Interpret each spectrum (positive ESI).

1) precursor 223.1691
DOMINANT, above 50% of base peak	95.0860 [C7H11+] 81.0704 [C6H9+]
MAJOR, 15-50%	67.0549 [C5H7+] 109.1014 [C8H13+] 107.0859 [C8H11+] 223.1689 [C14H23O2+ (precursor)] 79.0548 [C6H7+] 93.0703 [C7H9+] 121.1013 [C9H13+]
MINOR, 4-15%	163.1475 [C12H19+ (loss of C2H4O2)] 200.9718 56.9656 71.0862 [C5H11+] 95.0497 [C6H7O+] 163.1123 [C11H15O+ (loss of C3H8O)] 131.0860 183.1379 [C11H19O2+ (loss of C3H4)] 135.1169 [C10H15+ (loss of C4H8O2)] 167.1061 [C10H15O2+ (loss of C4H8)] 145.1015 [C11H13+ (loss of C3H10O2)] 187.1484 [C14H19+ (loss of 2 H2O)] 199.9968
Result: Ion formula C14H23O2+; adduct and structure open. Observed at 6.3 min.

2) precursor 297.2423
DOMINANT, above 50% of base peak	99.0808 [C6H11O+] 71.0862 [C5H11+] 279.2315 [C18H31O2+ (loss of H2O)] 81.0704 [C6H9+]
MAJOR, 15-50%	147.1167 [C11H15+] 95.0859 [C7H11+] 67.0549 [C5H7+] 109.1015 [C8H13+] 261.2210 [C18H29O+ (loss of 2 H2O)] 107.0858 [C8H11+] 135.1169 [C10H15+] 165.1273 [C11H17O+] 163.1480 [C12H19+] 121.1012 [C9H13+] 69.0705 [C5H9+] 97.1015 [C7H13+] 93.0703 [C7H9+] 243.2105 [C18H27+ (loss of 3 H2O)]
MINOR, 4-15%	153.1273 [C10H17O+] 123.1169 [C9H15+] 83.0860 [C6H11+] 105.0702 [C8H9+]
Result: Ion formula C18H33O3+; adduct and structure open. Observed at 6.8 min.

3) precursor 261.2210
DOMINANT, above 50% of base peak	261.2210 [C18H29O+ (precursor)] 243.2105 [C18H27+ (loss of H2O)]
MAJOR, 15-50%	93.0703 [C7H9+] 121.1013 [C9H13+] 107.0858 [C8H11+] 135.1169 [C10H15+] 81.0704 [C6H9+] 131.0855 [C10H11+] 95.0860 [C7H11+] 79.0548 [C6H7+] 145.1011 [C11H13+] 173.1324 [C13H17+ (loss of C5H12O)] 149.1325 [C11H17+] 161.1324 [C12H17+] 147.1167 [C11H15+] 159.1167 [C12H15+] 67.0549 [C5H7+] 163.1479 [C12H19+ (loss of C6H10O)]
MINOR, 4-15%	105.0702 [C8H9+] 187.1481 [C14H19+ (loss of C4H10O)] 133.1012 [C10H13+] 109.1014 [C8H13+]
Result: Ion formula C18H29O+; adduct and structure open. May be an in-source fragment. Observed at 6.3 min.

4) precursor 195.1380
DOMINANT, above 50% of base peak	81.0704 [C6H9+] 67.0549 [C5H7+] 135.1168 [C10H15+ (loss of C2H4O2)]
MAJOR, 15-50%	95.0859 [C7H11+] 93.0703 [C7H9+] 159.1168 [C12H15+ (loss of 2 H2O)] 177.1274 [C12H17O+ (loss of H2O)] 149.1326 [C11H17+ (loss of CH2O2)] 107.0859 [C8H11+ (loss of C4H8O2)]
MINOR, 4-15%	195.1381 [C12H19O2+ (precursor)] 133.1011 [C10H13+ (loss of C2H6O2)] 79.0548 [C6H7+] 131.0855 [C10H11+ (loss of C2H8O2)] 117.0700 [C9H9+ (loss of C3H10O2)] 135.0441 91.0546 [C7H7+] 121.1014 [C9H13+ (loss of C3H6O2)] 69.0706 [C5H9+] 105.0702 [C8H9+ (loss of C4H10O2)]
TRACE, below 4%	97.0652 56.9656 135.0810
Result: Ion formula C12H19O2+; adduct and structure open. Observed at 6.3 min.

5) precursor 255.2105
DOMINANT, above 50% of base peak	255.2106 [C19H27+ (precursor)]
MINOR, 4-15%	199.1483 [C15H19+ (loss of C4H8)] 173.1328 [C13H17+ (loss of C6H10)] 185.1322 [C14H17+ (loss of C5H10)] 159.1165 [C12H15+ (loss of C7H12)] 95.0860 [C7H11+] 240.1873 [C18H24+•] 171.1169 [C13H15+ (loss of C6H12)] 109.1016 [C8H13+] 81.0703 [C6H9+] 131.0857 [C10H11+] 213.1633 [C16H21+ (loss of C3H6)] 225.0905 147.1167 [C11H15+] 133.1014 [C10H13+]
TRACE, below 4%	111.0444 197.1323 [C15H17+ (loss of C4H10)] 67.0549 [C5H7+] 145.1012 [C11H13+] 57.0706 [C4H9+] 123.1170 [C9H15+] 157.1007 [C12H13+ (loss of C7H14)]
Result: Ion formula C19H27+; adduct and structure open. Observed at 6.5 min.

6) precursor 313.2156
DOMINANT, above 50% of base peak	253.1949 [C19H25+ (loss of C2H4O2)]
MAJOR, 15-50%	211.1479 [C16H19+] 313.2153 [C21H29O2+ (precursor)]
MINOR, 4-15%	159.1163 [C12H15+] 254.1982 155.0859 [C12H11+] 185.0961 [C13H13O+] 173.1318 197.1328 [C15H17+] 95.0857 [C7H11+] 81.0705 [C6H9+] 281.1903 [C20H25O+ (loss of CH4O)]
TRACE, below 4%	169.1011 133.1011 109.0652 109.1013 267.1753 185.1317 183.1160 107.0856 71.0861 83.0862
Result: Ion formula C21H29O2+; adduct and structure open. Observed at 6.6 min.

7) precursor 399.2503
DOMINANT, above 50% of base peak	199.0728 [C6H16O5P+] 57.0707 [C4H9+] 101.0964 [C6H13O+]
MAJOR, 15-50%	83.0861 [C6H11+] 299.1613 55.0550 [C4H7+] 143.0103 [C2H8O5P+] 98.9845 [H4O4P+]
MINOR, 4-15%	59.0499 [C3H7O+] 124.9999 [C2H6O4P+] 243.0991 [C8H20O6P+]
TRACE, below 4%	109.1016 399.2444 67.0550 97.1018 189.1126 335.2046 365.0319
Result: C18H39O7P, seen as [M+H]+; assigned to Tri(butoxyethyl)phosphate, CCCCOCCOP(=O)(OCCOCCCC)OCCOCCCC. Observed at 6.5 min.
Structure candidates for C18H39O7P [M+H]+, most likely first: Tri(butoxyethyl)phosphate, CCCCOCCOP(=O)(OCCOCCCC)OCCOCCCC (97%) | other (3%)

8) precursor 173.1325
DOMINANT, above 50% of base peak	173.1324 [C13H17+ (precursor)] 131.0856 [C10H11+ (loss of C3H6)]
MINOR, 4-15%	145.1011 [C11H13+ (loss of C2H4)] 67.0548 [C5H7+] 149.9404 117.0700 [C9H9+ (loss of C4H8)] 109.1014 [C8H13+ (loss of C5H4)] 150.0137 91.0546 [C7H7+ (loss of C6H10)] 81.0704 [C6H9+ (loss of C7H8)] 105.0703 [C8H9+ (loss of C5H8)] 132.0888 119.0855 [C9H11+ (loss of C4H6)]
TRACE, below 4%	122.0190 55.0549 [C4H7+] 90.9039 158.0772 93.0707 145.0651 131.9294 95.0857 155.0839
Result: Ion formula C13H17+; adduct and structure open. Observed at 6.3 min.

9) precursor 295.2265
DOMINANT, above 50% of base peak	277.2158 [C18H29O2+ (loss of H2O)] 71.0862 [C5H11+] 99.0808 [C6H11O+] 81.0704 [C6H9+] 151.1117 [C10H15O+] 93.0703 [C7H9+] 95.0859 [C7H11+] 67.0549 [C5H7+]
MAJOR, 15-50%	69.0705 [C5H9+] 161.1323 [C12H17+] 107.0858 [C8H11+] 179.1429 [C12H19O+] 83.0860 [C6H11+] 79.0548 [C6H7+] 135.1168 [C10H15+] 109.1015 [C8H13+] 147.1167 [C11H15+] 105.0702 [C8H9+] 55.0550 [C4H7+] 121.1013 [C9H13+] 91.0547 [C7H7+] 133.1012 [C10H13+]
Result: Ion formula C18H31O3+; adduct and structure open. Observed at 6.5 min.

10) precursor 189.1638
DOMINANT, above 50% of base peak	189.1637 [C14H21+ (precursor)]
MAJOR, 15-50%	133.1012 [C10H13+ (loss of C4H8)] 147.1165 [C11H15+ (loss of C3H6)] 119.0857 [C9H11+ (loss of C5H10)] 105.0700 [C8H9+ (loss of C6H12)] 95.0860 [C7H11+ (loss of C7H10)]
MINOR, 4-15%	107.0857 [C8H11+ (loss of C6H10)] 91.0549 [C7H7+ (loss of C7H14)] 161.1321 [C12H17+ (loss of C2H4)] 81.0703 [C6H9+] 93.0704 [C7H9+ (loss of C7H12)] 121.1012 [C9H13+ (loss of C5H8)] 109.1016 [C8H13+ (loss of C6H8)] 67.0550 [C5H7+]
TRACE, below 4%	148.0862 125.0959 69.0704 [C5H9+] 83.0859 [C6H11+] 145.1006 [C11H13+ (loss of C3H8)] 97.1013 [C7H13+ (loss of C7H8)] 56.9655 171.1170
Result: Ion formula C14H21+; adduct and structure open. Observed at 6.4 min.

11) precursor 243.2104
DOMINANT, above 50% of base peak	243.2105 [C18H27+ (precursor)]
MAJOR, 15-50%	131.0856 [C10H11+] 173.1324 [C13H17+ (loss of C5H10)] 159.1168 [C12H15+ (loss of C6H12)] 145.1009 [C11H13+ (loss of C7H14)] 187.1479 [C14H19+ (loss of C4H8)]
MINOR, 4-15%	161.1322 [C12H17+ (loss of C6H10)] 95.0860 [C7H11+] 147.1173 [C11H15+ (loss of C7H12)] 133.1012 [C10H13+] 81.0704 [C6H9+] 121.1013 [C9H13+] 119.0856 [C9H11+] 107.0857 [C8H11+] 201.1629 105.0703 [C8H9+] 91.0549 [C7H7+] 117.0701 [C9H9+] 109.1012 [C8H13+] 93.0704 [C7H9+] 135.1168 [C10H15+] 67.0548 [C5H7+]
Result: Ion formula C18H27+; adduct and structure open. Observed at 6.3 min.
Structure candidates for C18H28O [M+H-H2O]+, most likely first: CCC=CCC=CCC=CC=CC(O)CC=CCC (in silico) (4%) | CCC=CCC=CC=CC(O)CC=CCC=CCC (in silico) (3%) | CCC=CCC=CCC=CCC=CC=CC(O)CC (in silico) (3%) | other (90%)

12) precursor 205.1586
DOMINANT, above 50% of base peak	205.1586 [C14H21O+ (precursor)]
MAJOR, 15-50%	121.1013 [C9H13+ (loss of C5H8O)] 149.0960 [C10H13O+ (loss of C4H8)] 135.1168 [C10H15+ (loss of C4H6O)] 187.1479 [C14H19+ (loss of H2O)] 113.9640 93.0703 [C7H9+]
MINOR, 4-15%	135.0805 [C9H11O+ (loss of C5H10)] 131.9743 107.0859 [C8H11+ (loss of C6H10O)] 81.0704 [C6H9+] 67.0549 [C5H7+] 79.0547 [C6H7+] 95.0860 [C7H11+] 131.0855 [C10H11+ (loss of C4H10O)] 145.1010 [C11H13+ (loss of C3H8O)] 123.1170 [C9H15+ (loss of C5H6O)] 149.1322 [C11H17+ (loss of C3H4O)] 161.1326 [C12H17+ (loss of C2H4O)] 109.1012 [C8H13+ (loss of C6H8O)] 159.1168 [C12H15+ (loss of C2H6O)] 163.1480 [C12H19+ (loss of C2H2O)]
Result: Ion formula C14H21O+; adduct and structure open. Observed at 6.2 min.

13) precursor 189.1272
DOMINANT, above 50% of base peak	189.1273 [C13H17O+ (precursor)] 91.0547 [C7H7+ (loss of C6H10O)]
MAJOR, 15-50%	171.1166 [C13H15+ (loss of H2O)] 133.1011 [C10H13+ (loss of C3H4O)] 119.0856 [C9H11+ (loss of C4H6O)] 105.0700 [C8H9+ (loss of C5H8O)] 147.0801 [C10H11O+ (loss of C3H6)] 161.1326 [C12H17+ (loss of CO)]
MINOR, 4-15%	129.0702 [C10H9+ (loss of C3H8O)] 147.1168 [C11H15+ (loss of C2H2O)] 81.0706 [C6H9+] 145.1009 [C11H13+ (loss of C2H4O)] 133.0648 [C9H9O+ (loss of C4H8)] 107.0862 [C8H11+ (loss of C5H6O)] 125.0960 [C8H13O+ (loss of C5H4)] 97.1015 [C7H13+ (loss of C6H4O)] 95.0860 [C7H11+ (loss of C6H6O)] 79.0548 [C6H7+] 67.0549 [C5H7+] 143.0853 [C11H11+ (loss of C2H6O)] 83.0861 [C6H11+] 93.0702 [C7H9+ (loss of C6H8O)]
Result: Ion formula C13H17O+; adduct and structure open. Observed at 6.6 min.

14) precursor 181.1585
DOMINANT, above 50% of base peak	181.1586 [C12H21O+ (precursor)] 81.0705 [C6H9+] 163.1480 [C12H19+ (loss of H2O)]
MAJOR, 15-50%	121.1014 [C9H13+ (loss of C3H8O)] 95.0859 [C7H11+ (loss of C5H10O)] 83.0861 [C6H11+ (loss of C6H10O)] 67.0549 [C5H7+] 107.0857 [C8H11+ (loss of C4H10O)] 116.9722 93.0704 [C7H9+ (loss of C5H12O)] 69.0706 [C5H9+] 55.0550 [C4H7+]
MINOR, 4-15%	97.1015 [C7H13+ (loss of C5H8O)] 79.0551 [C6H7+] 135.1169 [C10H15+ (loss of C2H6O)] 69.0341 [C4H5O+] 99.0809 [C6H11O+ (loss of C6H10)] 111.0809 [C7H11O+ (loss of C5H10)] 97.0654 [C6H9O+ (loss of C6H12)] 139.9879 85.0653 [C5H9O+ (loss of C7H12)] 140.0683
Result: Ion formula C12H21O+; adduct and structure open. Observed at 6.8 min.

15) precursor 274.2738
DOMINANT, above 50% of base peak	274.2738 [C16H36NO2+ (precursor)]
MINOR, 4-15%	88.0761 256.2634 [C16H34NO+ (loss of H2O)] 70.0658 106.0867 79.0547 [C6H7+]
TRACE, below 4%	133.1012 229.1595 147.0797 105.0698 119.0853 121.0639 57.0704 [C4H9+] 95.0857 [C7H11+] 93.0701 [C7H9+] 143.8290 107.0490
Result: Ion formula C16H36NO2+; adduct and structure open. Observed at 6.8 min.

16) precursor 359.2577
DOMINANT, above 50% of base peak	119.0856 [C9H11+] 359.2573 [C23H35O3+ (precursor)] 105.0702 [C8H9+]
MAJOR, 15-50%	81.0704 [C6H9+]
MINOR, 4-15%	91.0547 [C7H7+] 131.0856 [C10H11+] 313.2517 217.1583 [C15H21O+] 57.0706 [C4H9+] 317.2088 69.0706 [C5H9+] 145.1014 [C11H13+] 169.1014 [C13H13+] 71.0862 [C5H11+] 295.2416 336.1923 341.2464 93.0702 [C7H9+] 117.0698 [C9H9+] 183.1170 [C14H15+] 331.2631 [C22H35O2+ (loss of CO)] 79.0548 [C6H7+]
Result: Ion formula C23H35O3+; adduct and structure open. Observed at 6.5 min.

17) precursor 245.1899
DOMINANT, above 50% of base peak	245.1898 [C17H25O+ (precursor)]
MAJOR, 15-50%	161.1327 [C12H17+ (loss of C5H8O)] 147.1169 [C11H15+ (loss of C6H10O)] 133.1012 [C10H13+] 199.1481 [C15H19+ (loss of C2H6O)] 227.1788 105.0700 [C8H9+] 217.1947 [C16H25+ (loss of CO)]
MINOR, 4-15%	91.0545 [C7H7+] 97.1015 [C7H13+] 93.0703 [C7H9+] 81.0703 [C6H9+] 143.0854 [C11H11+] 95.0860 [C7H11+] 119.0857 [C9H11+] 67.0548 [C5H7+] 145.1013 [C11H13+] 189.1118 159.1166 [C12H15+ (loss of C5H10O)] 125.0962 [C8H13O+] 157.1013 [C12H13+ (loss of C5H12O)] 121.1014 [C9H13+]
Result: Ion formula C17H25O+; adduct and structure open. Observed at 6.3 min.

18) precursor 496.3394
DOMINANT, above 50% of base peak	184.0733 [C5H15NO4P+] 104.1073 [C5H14NO+]
MAJOR, 15-50%	86.0969 [C5H12N+]
MINOR, 4-15%	496.3403 [C24H51NO7P+ (precursor)] 125.0000 [C2H6O4P+] 478.3326 60.0815 [C3H10N+]
TRACE, below 4%	313.2746 185.0760
Result: [M+H]+ of LPC 16:0, C24H50NO7P (rule-based lipid annotation). Observed at 6.2 min.

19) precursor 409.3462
DOMINANT, above 50% of base peak	203.1793 [C15H23+] 205.1586 [C14H21O+] 409.3454 [C29H45O+ (precursor)]
MAJOR, 15-50%	177.1637 [C13H21+] 95.0859 [C7H11+] 149.1324 [C11H17+] 107.0858 [C8H11+] 121.1012 [C9H13+] 163.1480 [C12H19+] 109.1015 [C8H13+] 175.1480 [C13H19+] 189.1637 [C14H21+]
MINOR, 4-15%	133.1011 [C10H13+] 81.0704 [C6H9+] 147.1167 [C11H15+] 135.1167 [C10H15+] 187.1483 [C14H19+] 119.0856 [C9H11+] 161.1321 [C12H17+] 191.1795 [C14H23+] 93.0704 [C7H9+] 163.1117 [C11H15O+]
Result: Ion formula C29H45O+; adduct and structure open. Observed at 6.5 min.
Structure candidates for C29H44O [M+H]+, most likely first: 24-Norursa-3,12-dien-11-one, CC1=CCCC2(C)C1CCC1(C)C2C(=O)C=C2C3C(C)C(C)CCC3(C)CCC21C (10%) | CC1(C)CCC2=C(C1)C1=CCC3C4(C)CCC(=O)C(C)(C)C4CCC3(C)C1(C)CC2 (in silico) (3%) | other (87%)

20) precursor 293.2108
DOMINANT, above 50% of base peak	293.2110 [C18H29O3+ (precursor)] 151.1116 [C10H15O+]
MAJOR, 15-50%	95.0496 [C6H7O+] 81.0704 [C6H9+] 95.0859 [C7H11+] 67.0548 [C5H7+] 163.1113 [C11H15O+] 223.1324 [C13H19O3+ (loss of C5H10)] 93.0703 [C7H9+] 71.0861 [C5H11+] 275.2000 55.0550 [C4H7+]
MINOR, 4-15%	177.1274 [C12H17O+] 69.0705 [C5H9+] 107.0858 [C8H11+] 135.1169 [C10H15+] 121.1013 [C9H13+] 83.0861 [C6H11+] 109.1014 [C8H13+] 99.0807 [C6H11O+] 149.0959 [C10H13O+] 79.0546 [C6H7+]
Result: Ion formula C18H29O3+; adduct and structure open. Observed at 6.9 min.

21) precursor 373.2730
DOMINANT, above 50% of base peak	119.0857 [C9H11+] 105.0703 [C8H9+]
MAJOR, 15-50%	373.2748 [C24H37O3+ (precursor)]
MINOR, 4-15%	95.0859 [C7H11+] 57.0707 [C4H9+] 145.1014 [C11H13+] 131.0857 [C10H11+] 81.0703 [C6H9+] 67.0547 [C5H7+] 133.1007 [C10H13+] 69.0706 [C5H9+] 91.0543 [C7H7+] 217.1583 [C15H21O+] 345.2803 [C23H37O2+ (loss of CO)] 327.2685 [C23H35O+ (loss of CH2O2)] 55.0550 [C4H7+] 117.0701 [C9H9+] 93.0703 [C7H9+] 333.1725 351.1831 107.0856 [C8H11+] 71.0861 [C5H11+]
Result: Ion formula C24H37O3+; adduct and structure open. Observed at 6.7 min.

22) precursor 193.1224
DOMINANT, above 50% of base peak	147.1167 [C11H15+ (loss of CH2O2)] 133.1012 [C10H13+ (loss of C2H4O2)]
MAJOR, 15-50%	119.0857 [C9H11+ (loss of C3H6O2)] 91.0547 [C7H7+] 193.1223 [C12H17O2+ (precursor)] 105.0701 [C8H9+ (loss of C4H8O2)] 159.0673 150.0619 175.1121 [C12H15O+ (loss of H2O)] 67.0549 [C5H7+] 135.0443 [C8H7O2+ (loss of C4H10)] 79.0548 [C6H7+]
MINOR, 4-15%	81.0705 [C6H9+] 131.0855 [C10H11+ (loss of C2H6O2)] 141.0564 93.0704 [C7H9+] 175.1470 157.1008 [C12H13+ (loss of 2 H2O)] 95.0860 [C7H11+ (loss of C5H6O2)] 69.0706 [C5H9+] 148.1200 95.0495 [C6H7O+ (loss of C6H10O)]
Result: Ion formula C12H17O2+; adduct and structure open. Observed at 6.6 min.

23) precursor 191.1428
DOMINANT, above 50% of base peak	191.1429 [C13H19O+ (precursor)] 173.1324 [C13H17+ (loss of H2O)]
MAJOR, 15-50%	131.0855 [C10H11+ (loss of C3H8O)] 147.1166 [C11H15+ (loss of C2H4O)]
MINOR, 4-15%	107.0858 [C8H11+ (loss of C5H8O)] 145.1010 [C11H13+ (loss of C2H6O)] 93.0703 [C7H9+ (loss of C6H10O)] 81.0704 [C6H9+] 91.0547 [C7H7+] 95.0860 [C7H11+ (loss of C6H8O)] 105.0702 [C8H9+ (loss of C5H10O)] 79.0548 [C6H7+] 117.0700 [C9H9+ (loss of C4H10O)] 174.1354 119.0855 [C9H11+ (loss of C4H8O)] 109.0649 [C7H9O+ (loss of C6H10)] 121.1013 [C9H13+ (loss of C4H6O)] 97.0652 [C6H9O+ (loss of C7H10)] 133.1013 [C10H13+ (loss of C3H6O)] 67.0548 [C5H7+]
TRACE, below 4%	149.0960 [C10H13O+ (loss of C3H6)] 149.1323
Result: Ion formula C13H19O+; adduct and structure open. Observed at 6.3 min.

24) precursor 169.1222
DOMINANT, above 50% of base peak	169.1223 [C10H17O2+ (precursor)]
MAJOR, 15-50%	71.0134 [C3H3O2+ (loss of C7H14)] 113.0599 [C6H9O2+ (loss of C4H8)] 81.0705 [C6H9+ (loss of C4H8O2)] 99.0445 [C5H7O2+ (loss of C5H10)]
MINOR, 4-15%	57.0707 [C4H9+] 67.0549 [C5H7+] 55.0550 [C4H7+] 68.9978 [C3HO2+] 127.0755 [C7H11O2+ (loss of C3H6)] 81.0341 [C5H5O+ (loss of C5H12O)] 95.0858 [C7H11+ (loss of C3H6O2)] 123.0807 [C8H11O+ (loss of C2H6O)] 69.0705 [C5H9+] 109.1016 [C8H13+ (loss of C2H4O2)]
TRACE, below 4%	105.0703 [C8H9+ (loss of C2H8O2)] 57.0343 [C3H5O+] 95.0496 [C6H7O+ (loss of C4H10O)] 133.1012 [C10H13+ (loss of 2 H2O)] 83.0860 [C6H11+ (loss of C4H6O2)] 71.0499 [C4H7O+ (loss of C6H10O)] 83.0497 [C5H7O+ (loss of C5H10O)]
Result: Likely formula C10H16O2 ([M+H]+, ion C10H17O2+). Observed at 6.8 min.

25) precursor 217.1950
DOMINANT, above 50% of base peak	217.1949 [C16H25+ (precursor)]
MAJOR, 15-50%	133.1013 [C10H13+ (loss of C6H12)] 147.1167 [C11H15+ (loss of C5H10)] 135.1168 [C10H15+ (loss of C6H10)] 161.1324 [C12H17+ (loss of C4H8)] 91.0547 [C7H7+] 119.0856 [C9H11+ (loss of C7H14)] 93.0704 [C7H9+] 81.0704 [C6H9+]
MINOR, 4-15%	121.1013 [C9H13+ (loss of C7H12)] 105.0703 [C8H9+] 95.0860 [C7H11+] 79.0549 [C6H7+] 67.0549 [C5H7+] 107.0857 [C8H11+] 175.1478 [C13H19+ (loss of C3H6)] 109.1013 [C8H13+] 171.1168 149.1317 123.1170 [C9H15+ (loss of C7H10)] 183.1040 83.0861 [C6H11+]
Result: Ion formula C16H25+; adduct and structure open. Observed at 6.3 min.

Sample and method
MS platform: Q Exactive
Method: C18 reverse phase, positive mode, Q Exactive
Run type: blank
Data set: ONR Primary - Stool and Plasma
Tags: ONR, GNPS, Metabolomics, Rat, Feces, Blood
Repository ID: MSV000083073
